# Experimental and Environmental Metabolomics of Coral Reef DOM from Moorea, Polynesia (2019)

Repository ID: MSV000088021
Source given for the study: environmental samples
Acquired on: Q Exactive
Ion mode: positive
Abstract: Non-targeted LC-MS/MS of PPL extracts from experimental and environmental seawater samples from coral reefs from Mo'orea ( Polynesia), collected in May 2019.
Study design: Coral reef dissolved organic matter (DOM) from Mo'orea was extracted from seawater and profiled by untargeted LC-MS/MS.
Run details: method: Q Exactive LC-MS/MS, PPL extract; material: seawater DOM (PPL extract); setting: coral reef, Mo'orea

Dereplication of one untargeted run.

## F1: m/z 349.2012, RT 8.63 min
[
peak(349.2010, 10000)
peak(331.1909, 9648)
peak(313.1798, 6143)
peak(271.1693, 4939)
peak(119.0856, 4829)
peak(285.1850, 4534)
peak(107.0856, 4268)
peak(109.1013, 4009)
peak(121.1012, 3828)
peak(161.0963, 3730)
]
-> Ion C20H29O5+, likely [M+H]+ of C20H28O5; structure open. Confidence 0.86.
Peak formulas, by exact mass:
  107.0856 = C8H11+
  109.1013 = C8H13+
  119.0856 = C9H11+
  121.1012 = C9H13+
  161.0963 = C11H13O+
  271.1693 = C18H23O2+ loss of C2H6O3
  285.1850 = C19H25O2+ loss of CH2O2 + H2O
  313.1798 = C20H25O3+ loss of 2 H2O
  331.1909 = C20H27O4+ loss of H2O
  349.2010 = precursor

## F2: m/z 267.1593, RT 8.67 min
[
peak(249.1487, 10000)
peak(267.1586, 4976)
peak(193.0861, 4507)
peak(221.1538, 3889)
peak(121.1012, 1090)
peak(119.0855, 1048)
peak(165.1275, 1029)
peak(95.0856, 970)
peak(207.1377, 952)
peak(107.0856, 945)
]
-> Ion formula C15H23O4+; adduct and structure open. Confidence 1.00.
Chance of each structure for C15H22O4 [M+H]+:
  CCC(C)C(=O)C1C(=O)C(C)=C(OC)C(C)(C)C1=O 0.08
  CCCCC(=O)C1C(=O)C(C)=C(OC)C(C)(C)C1=O 0.04
  other 0.88
Peak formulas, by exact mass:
  95.0856 = C7H11+
  107.0856 = C8H11+
  119.0855 = C9H11+
  121.1012 = C9H13+
  165.1275 = C11H17O+
  193.0861 = C11H13O3+ loss of C4H10O
  207.1377 = C13H19O2+ loss of C2H4O2
  221.1538 = C14H21O2+ loss of CH2O2
  249.1487 = C15H21O3+ loss of H2O
  267.1586 = precursor

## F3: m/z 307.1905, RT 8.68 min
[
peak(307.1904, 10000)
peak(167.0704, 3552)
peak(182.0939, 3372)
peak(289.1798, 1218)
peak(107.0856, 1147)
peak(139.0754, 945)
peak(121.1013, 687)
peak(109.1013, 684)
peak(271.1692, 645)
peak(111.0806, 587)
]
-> Ion formula C18H27O4+; adduct and structure open. Confidence 1.00.
Peak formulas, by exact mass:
  107.0856 = C8H11+
  109.1013 = C8H13+
  111.0806 = C7H11O+
  121.1013 = C9H13+
  139.0754 = C8H11O2+
  167.0704 = C9H11O3+
  182.0939 = C10H14O3+•
  271.1692 = C18H23O2+ loss of 2 H2O
  289.1798 = C18H25O3+ loss of H2O
  307.1904 = precursor
